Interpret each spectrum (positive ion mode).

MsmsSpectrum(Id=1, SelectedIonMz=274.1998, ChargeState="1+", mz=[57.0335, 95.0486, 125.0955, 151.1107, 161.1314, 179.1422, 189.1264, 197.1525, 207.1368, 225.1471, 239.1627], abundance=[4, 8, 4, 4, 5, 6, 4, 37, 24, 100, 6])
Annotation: The ion is C14H28NO4+. (p = 1.00). Retention 7.8 min.
Assigned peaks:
- 239.1627 = C14H23O3+
- 225.1471 = C13H21O3+
- 207.1368 = C13H19O2+
- 197.1525 = C12H21O2+
- 179.1422 = C12H19O+
- 161.1314 = C12H17+
- 95.0486 = C6H7O+
- 57.0335 = C3H5O+

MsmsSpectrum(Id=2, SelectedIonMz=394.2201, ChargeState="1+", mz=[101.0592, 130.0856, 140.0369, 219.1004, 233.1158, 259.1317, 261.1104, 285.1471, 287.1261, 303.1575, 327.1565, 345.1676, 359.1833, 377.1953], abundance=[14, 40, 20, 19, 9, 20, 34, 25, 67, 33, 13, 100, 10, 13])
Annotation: The ion is C21H32NO6+. (p = 0.98). Retention 7.7 min.
Assigned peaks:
- 359.1833 = C21H27O5+
- 345.1676 = C20H25O5+
- 327.1565 = C20H23O4+
- 303.1575 = C18H23O4+
- 285.1471 = C18H21O3+
- 261.1104 = C15H17O4+
- 259.1317 = C16H19O3+
- 233.1158 = C14H17O3+
- 219.1004 = C13H15O3+
- 101.0592 = C5H9O2+

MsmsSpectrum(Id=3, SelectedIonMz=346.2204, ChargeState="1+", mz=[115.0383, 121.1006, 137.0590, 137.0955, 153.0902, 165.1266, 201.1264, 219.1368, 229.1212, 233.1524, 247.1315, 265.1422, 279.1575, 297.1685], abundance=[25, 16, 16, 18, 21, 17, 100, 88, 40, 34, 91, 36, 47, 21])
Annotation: The ion is C17H32NO6+. (p = 1.00). Retention 7.7 min.
Assigned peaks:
- 297.1685 = C16H25O5+
- 279.1575 = C16H23O4+
- 265.1422 = C15H21O4+
- 247.1315 = C15H19O3+
- 233.1524 = C15H21O2+
- 229.1212 = C15H17O2+
- 219.1368 = C14H19O2+
- 201.1264 = C14H17O+
- 165.1266 = C11H17O+
- 153.0902 = C9H13O2+
- 137.0955 = C9H13O+
- 137.0590 = C8H9O2+
- 121.1006 = C9H13+
- 115.0383 = C5H7O3+

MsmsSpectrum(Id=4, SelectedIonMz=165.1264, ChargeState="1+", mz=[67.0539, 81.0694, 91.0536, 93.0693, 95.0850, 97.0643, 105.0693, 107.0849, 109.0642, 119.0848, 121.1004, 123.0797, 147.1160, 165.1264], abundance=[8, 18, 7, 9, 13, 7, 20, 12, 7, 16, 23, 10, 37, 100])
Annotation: The ion is C11H17O+. (p = 1.00). Retention 7.7 min.
Assigned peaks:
- 165.1264 = precursor
- 147.1160 = C11H15+
- 123.0797 = C8H11O+
- 121.1004 = C9H13+
- 119.0848 = C9H11+
- 109.0642 = C7H9O+
- 107.0849 = C8H11+
- 105.0693 = C8H9+
- 97.0643 = C6H9O+
- 95.0850 = C7H11+
- 93.0693 = C7H9+
- 91.0536 = C7H7+
- 81.0694 = C6H9+
- 67.0539 = C5H7+

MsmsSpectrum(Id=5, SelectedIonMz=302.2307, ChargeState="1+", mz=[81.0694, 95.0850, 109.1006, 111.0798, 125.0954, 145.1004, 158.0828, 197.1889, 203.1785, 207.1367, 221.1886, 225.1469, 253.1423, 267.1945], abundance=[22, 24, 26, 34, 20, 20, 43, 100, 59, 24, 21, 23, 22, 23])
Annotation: Likely formula C16H28O4 ([M+NH4]+, ion C16H32NO4+). (p = 0.94). Retention 7.8 min.
Assigned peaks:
- 267.1945 = C16H27O3+
- 225.1469 = C13H21O3+
- 221.1886 = C15H25O+
- 207.1367 = C13H19O2+
- 203.1785 = C15H23+
- 197.1889 = C13H25O+
- 145.1004 = C11H13+
- 125.0954 = C8H13O+
- 111.0798 = C7H11O+
- 109.1006 = C8H13+
- 95.0850 = C7H11+
- 81.0694 = C6H9+

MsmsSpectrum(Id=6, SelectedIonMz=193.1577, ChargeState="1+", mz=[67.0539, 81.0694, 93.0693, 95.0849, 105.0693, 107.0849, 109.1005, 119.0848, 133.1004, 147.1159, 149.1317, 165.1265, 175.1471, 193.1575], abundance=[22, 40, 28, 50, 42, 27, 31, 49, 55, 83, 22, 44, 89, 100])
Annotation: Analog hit: 12-Hydroxy lauric acid | O=C(O)CCCCCCCCCCCO | [M+H-2H2O]+ | delta +12.0000 | +C. That gives C13H21O+. The scaffold is a hypothesis. Retention 7.7 min.
Assigned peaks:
- 193.1575 = precursor
- 175.1471 = C13H19+
- 149.1317 = C11H17+
- 147.1159 = C11H15+
- 133.1004 = C10H13+
- 119.0848 = C9H11+
- 109.1005 = C8H13+
- 107.0849 = C8H11+
- 105.0693 = C8H9+
- 95.0849 = C7H11+
- 93.0693 = C7H9+
- 81.0694 = C6H9+
- 67.0539 = C5H7+

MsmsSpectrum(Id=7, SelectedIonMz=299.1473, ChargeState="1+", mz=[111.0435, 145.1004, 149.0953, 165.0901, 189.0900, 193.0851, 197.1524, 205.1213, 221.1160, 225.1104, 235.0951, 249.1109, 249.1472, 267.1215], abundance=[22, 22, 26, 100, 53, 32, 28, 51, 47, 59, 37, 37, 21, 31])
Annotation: Likely formula C15H22O6 ([M+H]+, ion C15H23O6+). (p = 0.96). Retention 7.8 min.
Assigned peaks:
- 267.1215 = C14H19O5+
- 249.1109 = C14H17O4+
- 235.0951 = C13H15O4+
- 225.1104 = C12H17O4+
- 221.1160 = C13H17O3+
- 205.1213 = C13H17O2+
- 197.1524 = C12H21O2+
- 193.0851 = C11H13O3+
- 189.0900 = C12H13O2+
- 165.0901 = C10H13O2+
- 149.0953 = C10H13O+
- 145.1004 = C11H13+
- 111.0435 = C6H7O2+

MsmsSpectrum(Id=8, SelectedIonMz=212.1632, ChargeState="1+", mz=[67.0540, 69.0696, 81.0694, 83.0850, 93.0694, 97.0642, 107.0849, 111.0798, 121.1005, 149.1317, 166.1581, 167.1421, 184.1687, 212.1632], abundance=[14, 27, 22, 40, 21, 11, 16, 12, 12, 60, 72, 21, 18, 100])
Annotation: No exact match. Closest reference: Dodecanedioic acid, O=C(O)CCCCCCCCCCC(=O)O ([M+H-H2O]+ 213.1485), shifted by -0.9840 (+HN -O). Ion formula C12H22NO2+. The link is tentative. Retention 7.8 min.
Assigned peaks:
- 212.1632 = precursor
- 167.1421 = C11H19O+
- 166.1581 = C11H20N+
- 149.1317 = C11H17+
- 121.1005 = C9H13+
- 111.0798 = C7H11O+
- 107.0849 = C8H11+
- 97.0642 = C6H9O+
- 93.0694 = C7H9+
- 83.0850 = C6H11+
- 81.0694 = C6H9+
- 69.0696 = C5H9+
- 67.0540 = C5H7+

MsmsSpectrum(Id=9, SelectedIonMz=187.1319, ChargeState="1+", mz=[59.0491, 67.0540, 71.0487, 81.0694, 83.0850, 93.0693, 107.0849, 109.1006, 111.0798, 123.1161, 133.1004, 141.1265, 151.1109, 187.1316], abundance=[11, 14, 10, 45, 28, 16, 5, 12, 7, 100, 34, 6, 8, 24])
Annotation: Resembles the [M+H]+ spectrum of 3-hydroxy-8-undecenoic acid (CCC=CCCCCC(O)CC(=O)O, m/z 201.1485); the precursor differs by -CH2. So [M+H]+ of C10H18O3. The scaffold is a hypothesis. Retention 7.7 min.
Assigned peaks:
- 187.1316 = precursor
- 151.1109 = C10H15O+
- 141.1265 = C9H17O+
- 133.1004 = C10H13+
- 123.1161 = C9H15+
- 109.1006 = C8H13+
- 107.0849 = C8H11+
- 93.0693 = C7H9+
- 83.0850 = C6H11+
- 81.0694 = C6H9+
- 71.0487 = C4H7O+
- 67.0540 = C5H7+
- 59.0491 = C3H7O+

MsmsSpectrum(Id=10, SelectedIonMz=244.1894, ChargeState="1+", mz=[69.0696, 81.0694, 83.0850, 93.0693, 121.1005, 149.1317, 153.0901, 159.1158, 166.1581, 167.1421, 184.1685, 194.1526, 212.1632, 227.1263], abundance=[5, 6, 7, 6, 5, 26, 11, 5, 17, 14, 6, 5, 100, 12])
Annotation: Likely formula C13H25NO3 ([M+H]+, ion C13H26NO3+). (p = 0.98). Retention 7.7 min.
Assigned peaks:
- 212.1632 = C12H22NO2+
- 194.1526 = C12H20NO+
- 184.1685 = C11H22NO+
- 167.1421 = C11H19O+
- 166.1581 = C11H20N+
- 159.1158 = C12H15+
- 149.1317 = C11H17+
- 121.1005 = C9H13+
- 93.0693 = C7H9+
- 83.0850 = C6H11+
- 81.0694 = C6H9+
- 69.0696 = C5H9+

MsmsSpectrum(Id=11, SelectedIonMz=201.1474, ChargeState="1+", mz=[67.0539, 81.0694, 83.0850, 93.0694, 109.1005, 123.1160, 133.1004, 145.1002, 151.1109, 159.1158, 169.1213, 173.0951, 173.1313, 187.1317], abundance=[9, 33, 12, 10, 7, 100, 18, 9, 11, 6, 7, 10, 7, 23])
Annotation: Likely formula C11H20O3 ([M+H]+, ion C11H21O3+). (p = 0.96). Retention 7.8 min.
Chance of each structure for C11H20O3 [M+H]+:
- Methyl 9-oxodecanoate, COC(=O)CCCCCCCC(C)=O: 43%
- methyl (2S,4S,6R)-2,4,6-trimethyl-7-oxoheptanoate, COC(=O)C(C)CC(C)CC(C)C=O: 5%
- something else: 52%
Assigned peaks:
- 187.1317 = C10H19O3+
- 169.1213 = C10H17O2+
- 151.1109 = C10H15O+
- 133.1004 = C10H13+
- 123.1160 = C9H15+
- 109.1005 = C8H13+
- 93.0694 = C7H9+
- 83.0850 = C6H11+
- 81.0694 = C6H9+
- 67.0539 = C5H7+

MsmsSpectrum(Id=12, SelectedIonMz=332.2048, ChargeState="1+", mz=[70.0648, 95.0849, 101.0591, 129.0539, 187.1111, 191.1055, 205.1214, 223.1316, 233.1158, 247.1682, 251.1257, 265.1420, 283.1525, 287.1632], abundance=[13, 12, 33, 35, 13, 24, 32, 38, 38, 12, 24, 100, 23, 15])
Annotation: Likely formula C16H26O6 ([M+NH4]+, ion C16H30NO6+). (p = 0.99). Retention 7.7 min.
Assigned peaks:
- 283.1525 = C15H23O5+
- 265.1420 = C15H21O4+
- 251.1257 = C14H19O4+
- 233.1158 = C14H17O3+
- 223.1316 = C13H19O3+
- 205.1214 = C13H17O2+
- 187.1111 = C13H15O+
- 129.0539 = C6H9O3+
- 101.0591 = C5H9O2+
- 95.0849 = C7H11+

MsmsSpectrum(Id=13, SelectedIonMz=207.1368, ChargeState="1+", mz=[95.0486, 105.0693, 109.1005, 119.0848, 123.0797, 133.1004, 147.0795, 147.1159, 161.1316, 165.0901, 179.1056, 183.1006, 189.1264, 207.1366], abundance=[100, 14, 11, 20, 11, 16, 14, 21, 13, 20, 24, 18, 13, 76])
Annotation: The ion is C13H19O2+. (p = 1.00). Retention 7.8 min.
Assigned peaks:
- 207.1366 = precursor
- 189.1264 = C13H17O+
- 179.1056 = C11H15O2+
- 165.0901 = C10H13O2+
- 161.1316 = C12H17+
- 147.1159 = C11H15+
- 147.0795 = C10H11O+
- 133.1004 = C10H13+
- 123.0797 = C8H11O+
- 119.0848 = C9H11+
- 109.1005 = C8H13+
- 105.0693 = C8H9+
- 95.0486 = C6H7O+

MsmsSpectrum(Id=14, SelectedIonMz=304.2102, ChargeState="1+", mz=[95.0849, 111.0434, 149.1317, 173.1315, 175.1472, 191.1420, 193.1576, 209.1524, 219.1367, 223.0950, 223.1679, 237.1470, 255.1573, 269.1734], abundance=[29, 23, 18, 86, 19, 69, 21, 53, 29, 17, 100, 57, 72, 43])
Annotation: The ion is C15H30NO5+. (p = 1.00). Retention 7.7 min.
Assigned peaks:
- 269.1734 = C15H25O4+
- 255.1573 = C14H23O4+
- 237.1470 = C14H21O3+
- 223.1679 = C14H23O2+
- 219.1367 = C14H19O2+
- 209.1524 = C13H21O2+
- 193.1576 = C13H21O+
- 191.1420 = C13H19O+
- 175.1472 = C13H19+
- 173.1315 = C13H17+
- 149.1317 = C11H17+
- 111.0434 = C6H7O2+
- 95.0849 = C7H11+

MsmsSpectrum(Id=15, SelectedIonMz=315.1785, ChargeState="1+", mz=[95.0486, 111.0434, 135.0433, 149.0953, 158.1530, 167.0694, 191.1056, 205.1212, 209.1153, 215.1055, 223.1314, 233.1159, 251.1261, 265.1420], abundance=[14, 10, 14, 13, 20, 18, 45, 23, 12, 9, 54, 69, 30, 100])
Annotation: Likely formula C16H26O6 ([M+H]+, ion C16H27O6+). (p = 0.96). Retention 7.6 min.
Assigned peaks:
- 265.1420 = C15H21O4+
- 251.1261 = C14H19O4+
- 233.1159 = C14H17O3+
- 223.1314 = C13H19O3+
- 215.1055 = C14H15O2+
- 209.1153 = C12H17O3+
- 205.1212 = C13H17O2+
- 167.0694 = C9H11O3+
- 149.0953 = C10H13O+
- 135.0433 = C8H7O2+
- 111.0434 = C6H7O2+
- 95.0486 = C6H7O+

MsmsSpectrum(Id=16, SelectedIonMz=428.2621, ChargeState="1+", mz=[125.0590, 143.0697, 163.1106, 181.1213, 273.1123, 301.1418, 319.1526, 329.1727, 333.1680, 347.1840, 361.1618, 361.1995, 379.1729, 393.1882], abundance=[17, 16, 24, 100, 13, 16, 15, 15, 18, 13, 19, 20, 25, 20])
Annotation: Likely formula C22H34O7 ([M+NH4]+, ion C22H38NO7+). (p = 0.97). Retention 7.7 min.
Assigned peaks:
- 361.1995 = C21H29O5+
- 347.1840 = C20H27O5+
- 333.1680 = C19H25O5+
- 329.1727 = C20H25O4+
- 181.1213 = C11H17O2+
- 163.1106 = C11H15O+
- 143.0697 = C7H11O3+
- 125.0590 = C7H9O2+

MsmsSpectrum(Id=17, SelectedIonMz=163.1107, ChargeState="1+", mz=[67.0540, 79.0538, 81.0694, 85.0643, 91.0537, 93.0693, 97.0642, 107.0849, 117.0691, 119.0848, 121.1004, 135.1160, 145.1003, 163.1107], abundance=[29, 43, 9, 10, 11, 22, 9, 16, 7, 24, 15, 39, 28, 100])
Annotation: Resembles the [M+H-H2O]+ spectrum of 3-(2-methylpropyl)-3a,4,5,6-tetrahydro-2-benzofuran-1(3h)-one (CC(C)CC1OC(=O)C2=CCCCC21, m/z 177.1274); the precursor differs by -CH2. That gives C11H15O+. The scaffold is a hypothesis. Retention 7.7 min.
Assigned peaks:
- 163.1107 = precursor
- 145.1003 = C11H13+
- 135.1160 = C10H15+
- 121.1004 = C9H13+
- 119.0848 = C9H11+
- 117.0691 = C9H9+
- 107.0849 = C8H11+
- 97.0642 = C6H9O+
- 93.0693 = C7H9+
- 91.0537 = C7H7+
- 81.0694 = C6H9+
- 79.0538 = C6H7+
- 67.0540 = C5H7+

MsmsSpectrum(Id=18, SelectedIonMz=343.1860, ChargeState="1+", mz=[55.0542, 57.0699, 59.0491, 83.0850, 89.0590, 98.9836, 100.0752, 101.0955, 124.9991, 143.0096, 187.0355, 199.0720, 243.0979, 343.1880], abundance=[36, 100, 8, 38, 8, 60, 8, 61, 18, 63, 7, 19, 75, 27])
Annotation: Likely formula C14H31O7P ([M+H]+, ion C14H32O7P+). (p = 0.94). Retention 7.8 min.
Chance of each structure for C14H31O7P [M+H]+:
- bis(2-butoxyethyl) 2-hydroxyethyl phosphate, CCCCOCCOP(=O)(OCCO)OCCOCCCC: 30%
- CCCCOCCOCCOP(=O)(O)OCCOCCCC (in silico): 11%
- something else: 59%
Assigned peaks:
- 343.1880 = precursor
- 243.0979 = C8H20O6P+
- 199.0720 = C6H16O5P+
- 187.0355 = C4H12O6P+
- 143.0096 = C2H8O5P+
- 124.9991 = C2H6O4P+
- 101.0955 = C6H13O+
- 98.9836 = H4O4P+
- 89.0590 = C4H9O2+
- 83.0850 = C6H11+
- 59.0491 = C3H7O+
- 57.0699 = C4H9+
- 55.0542 = C4H7+

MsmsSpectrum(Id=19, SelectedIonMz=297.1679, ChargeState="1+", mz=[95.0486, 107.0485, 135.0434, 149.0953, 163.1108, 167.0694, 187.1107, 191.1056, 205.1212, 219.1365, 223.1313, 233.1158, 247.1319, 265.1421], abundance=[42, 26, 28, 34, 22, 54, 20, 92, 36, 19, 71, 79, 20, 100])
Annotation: The ion is C16H25O5+. (p = 1.00). Retention 7.7 min.
Assigned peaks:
- 265.1421 = C15H21O4+
- 247.1319 = C15H19O3+
- 233.1158 = C14H17O3+
- 223.1313 = C13H19O3+
- 219.1365 = C14H19O2+
- 205.1212 = C13H17O2+
- 191.1056 = C12H15O2+
- 187.1107 = C13H15O+
- 167.0694 = C9H11O3+
- 163.1108 = C11H15O+
- 149.0953 = C10H13O+
- 135.0434 = C8H7O2+
- 107.0485 = C7H7O+
- 95.0486 = C6H7O+

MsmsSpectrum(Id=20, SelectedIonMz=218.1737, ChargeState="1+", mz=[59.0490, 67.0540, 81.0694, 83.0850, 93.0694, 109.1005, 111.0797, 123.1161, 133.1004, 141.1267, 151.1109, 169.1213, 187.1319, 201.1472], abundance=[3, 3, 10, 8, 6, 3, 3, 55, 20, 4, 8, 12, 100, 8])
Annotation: The ion is C11H24NO3+. (p = 1.00). Retention 7.7 min.
Assigned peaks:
- 201.1472 = C11H21O3+
- 187.1319 = C10H19O3+
- 169.1213 = C10H17O2+
- 151.1109 = C10H15O+
- 141.1267 = C9H17O+
- 133.1004 = C10H13+
- 123.1161 = C9H15+
- 93.0694 = C7H9+
- 83.0850 = C6H11+
- 81.0694 = C6H9+

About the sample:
Source given for the study: environmental samples
Study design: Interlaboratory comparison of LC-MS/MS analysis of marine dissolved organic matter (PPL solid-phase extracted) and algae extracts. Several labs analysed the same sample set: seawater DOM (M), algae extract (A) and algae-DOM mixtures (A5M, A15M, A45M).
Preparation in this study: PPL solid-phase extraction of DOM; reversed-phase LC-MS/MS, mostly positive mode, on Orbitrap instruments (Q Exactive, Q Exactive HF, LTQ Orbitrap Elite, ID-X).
Method: laboratory 30
Extract: PPL solid-phase extraction
Material: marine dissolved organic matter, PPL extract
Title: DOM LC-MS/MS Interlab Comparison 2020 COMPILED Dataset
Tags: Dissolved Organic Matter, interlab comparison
